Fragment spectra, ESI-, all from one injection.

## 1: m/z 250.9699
79.957 5
80.965 4
154.027 3
155.988 100 C6H4O3S-•
171.012 9 C7H7O3S- (SO3 lost)
ID: C7H7O6S2-; most likely C7H8O6S2 as [M-H]-. No structure assigned. Likely class: Organic sulfuric acids and derivatives. Energy setting: 40.

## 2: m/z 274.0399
79.957 5
80.965 4
121.897 8
141.890 4
192.066 3
194.054 4
194.082 100 C10H12NO3- (SO3 lost)
195.066 5 C10H11O4- (HNO2S lost)
213.998 5
274.039 43 precursor
ID: C10H12NO6S-; most likely C10H13NO6S as [M-H]-. No structure assigned. Energy setting: 25.

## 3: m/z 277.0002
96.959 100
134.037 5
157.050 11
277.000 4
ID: Unknown. Energy setting: 20.

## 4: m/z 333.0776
79.957 100
80.965 14 HO3S-
96.045 4 C5H6NO-
123.033 10
124.040 43 C6H6NO2-
130.066 12 C9H8N-
192.103 8 C11H14NO2-
208.098 7 C11H14NO3-
213.035 8 C8H9N2O3S-
225.125 8 C11H17N2O3-
253.120 34 C12H17N2O4- (SO3 lost)
272.060 9 C11H14NO5S- (CH3NO2 lost)
287.035 6 C10H11N2O6S- (C2H6O lost)
288.055 77 C11H14NO6S- (CH3NO lost)
ID: C12H17N2O7S-; most likely C12H18N2O7S as [M-H]-. No structure assigned. Energy setting: 40.

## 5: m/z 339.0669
79.957 7
125.036 4
153.067 100 C7H9N2O2-
259.109 41 C14H15N2O3- (SO3 lost)
339.066 7 precursor
ID: Ion formula C14H15N2O6S-; adduct and structure open. This ion alone may not settle the call. Energy setting: 40.

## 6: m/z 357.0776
79.957 4
113.024 4 C5H5O3-
181.051 6 C9H9O4-
185.999 4 C7H6O4S-•
195.053 2 C6H11O7-
212.002 26 C8H6NO4S-
214.018 4 C8H8NO4S-
233.130 3 C13H17N2O2-
260.024 5 C9H10NO6S- (C5H7NO lost)
276.937 4
277.120 20 C14H17N2O4- (SO3 lost)
277.936 5
313.087 7 C13H17N2O5S- (CO2 lost)
357.077 100 precursor
ID: C14H17N2O7S-; most likely C14H18N2O7S as [M-H]-. No structure assigned. Likely class: Carboxylic acids and derivatives. Energy setting: 25.

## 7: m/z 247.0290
79.957 20
96.960 5 HO4S-
123.045 6 C7H7O2-
138.032 15 C7H6O3-•
139.040 61 C7H7O3-
143.071 6 C7H11O3-
149.061 5 C9H9O2- (H2O4S lost)
152.012 5
167.035 16 C8H7O4- (CH4O2S lost)
167.071 100 C9H11O3- (SO3 lost)
247.029 10 precursor
ID: Best ion formula, uncertain: C9H11O6S-. Energy setting: 30.
Chance of each structure for C9H12O6S [M-H]-: Homovanillyl alcohol sulfate, COc1cc(CCO)ccc1OS(=O)(=O)O (8%); COCc1ccc(OS(=O)(=O)O)c(OC)c1 (in silico) (8%); not listed (84%)

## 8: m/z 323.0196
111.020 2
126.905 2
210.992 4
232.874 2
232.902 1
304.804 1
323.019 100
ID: Unassigned. Energy setting: 10.

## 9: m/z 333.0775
79.957 65
80.965 15 HO3S-
113.024 7 C5H5O3-
124.040 9 C6H6NO2-
192.103 11 C11H14NO2-
213.006 7 C5H9O7S-
236.093 15 C12H14NO4- (H3NO3S lost)
244.065 28 C10H14NO4S- (C2H3NO3 lost)
253.120 77 C12H17N2O4- (SO3 lost)
272.060 20 C11H14NO5S- (CH3NO2 lost)
287.035 49 C10H11N2O6S- (C2H6O lost)
288.055 100 C11H14NO6S- (CH3NO lost)
316.050 17 C12H14NO7S- (NH3 lost)
333.076 90 precursor
ID: C12H17N2O7S-; most likely C12H18N2O7S as [M-H]-. No structure assigned. Energy setting: 30.

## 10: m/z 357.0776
79.957 19
80.965 7 HO3S-
113.024 6 C5H5O3-
181.051 7 C9H9O4-
185.999 16 C7H6O4S-•
212.002 31 C8H6NO4S-
214.018 16 C8H8NO4S-
233.130 15 C13H17N2O2-
260.024 13 C9H10NO6S- (C5H7NO lost)
276.937 9
277.120 57 C14H17N2O4- (SO3 lost)
277.936 12
313.087 15 C13H17N2O5S- (CO2 lost)
357.077 100 precursor
ID: C14H17N2O7S-; most likely C14H18N2O7S as [M-H]-. No structure assigned. Likely class: Carboxylic acids and derivatives. Energy setting: 30.

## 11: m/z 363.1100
121.029 7 C7H5O2-
181.051 100 C9H9O4-
ID: Ion formula C18H19O8-; adduct and structure open. Energy setting: 15.

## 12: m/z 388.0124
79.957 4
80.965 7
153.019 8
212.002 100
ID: No annotation. Energy setting: 30.

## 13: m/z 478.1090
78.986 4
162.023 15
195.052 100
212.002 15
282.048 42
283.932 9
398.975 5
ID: Unassigned. Energy setting: 20.

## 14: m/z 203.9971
173.986 100 C5H4NO4S- (CH2O lost)
176.897 6
203.997 78 precursor
ID: Level 4: C6H7NO5S | [M-H]-. Energy setting: 25.

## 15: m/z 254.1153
83.025 17 C3H3N2O-
168.114 3
210.125 6 C10H16N3O2- (CO2 lost)
212.104 100 C9H14N3O3- (C2H2O lost)
212.964 4
254.115 22 precursor
ID: C11H16N3O4-; most likely C11H17N3O4 as [M-H]-. No structure assigned. Likely class: Carboxylic acids and derivatives. Energy setting: 25.

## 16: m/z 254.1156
82.017 8
83.025 100 C3H3N2O-
119.050 3
121.029 6 C7H5O2-
128.072 10 C6H10NO2-
168.114 5 C8H14N3O- (C3H2O3 lost)
212.104 65 C9H14N3O3- (C2H2O lost)
ID: C11H16N3O4-; most likely C11H17N3O4 as [M-H]-. No structure assigned. Likely class: Carboxylic acids and derivatives. Energy setting: 40.

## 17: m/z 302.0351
96.960 4
222.077 100 C11H12NO4- (SO3 lost)
302.034 45 precursor
ID: C11H12NO7S-; most likely C11H13NO7S as [M-H]-. No structure assigned. Likely class: Carboxylic acids and derivatives. Energy setting: 20.

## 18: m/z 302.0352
96.960 3 HO4S-
222.077 51 C11H12NO4- (SO3 lost)
255.978 2
256.971 2
302.034 100 precursor
ID: C11H12NO7S-; most likely C11H13NO7S as [M-H]-. No structure assigned. Likely class: Carboxylic acids and derivatives. Energy setting: 15.

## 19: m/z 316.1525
249.038 3
281.115 80 C13H17N2O5- (H2O + NH3 lost)
298.141 100 C13H20N3O5- (H2O lost)
316.152 31 precursor
ID: C13H22N3O6-; most likely C13H23N3O6 as [M-H]-. No structure assigned. Energy setting: 15.
Chance of each structure for C13H23N3O6 [M-H]-: Asp-Ile-Ala, CCC(C)C(NC(=O)C(N)CC(=O)O)C(=O)NC(C)C(=O)O (7%); Asp-Ala-Ile, CCC(C)C(NC(=O)C(C)NC(=O)C(N)CC(=O)O)C(=O)O (4%); not listed (89%)

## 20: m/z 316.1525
249.038 3
281.115 22 C13H17N2O5- (H2O + NH3 lost)
298.141 98 C13H20N3O5- (H2O lost)
316.152 100 precursor
ID: C13H22N3O6-; most likely C13H23N3O6 as [M-H]-. No structure assigned. Energy setting: 10.
Chance of each structure for C13H23N3O6 [M-H]-: Asp-Ile-Ala, CCC(C)C(NC(=O)C(N)CC(=O)O)C(=O)NC(C)C(=O)O (7%); Asp-Ala-Ile, CCC(C)C(NC(=O)C(C)NC(=O)C(N)CC(=O)O)C(=O)O (4%); not listed (89%)

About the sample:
Study organism: Homo sapiens
Data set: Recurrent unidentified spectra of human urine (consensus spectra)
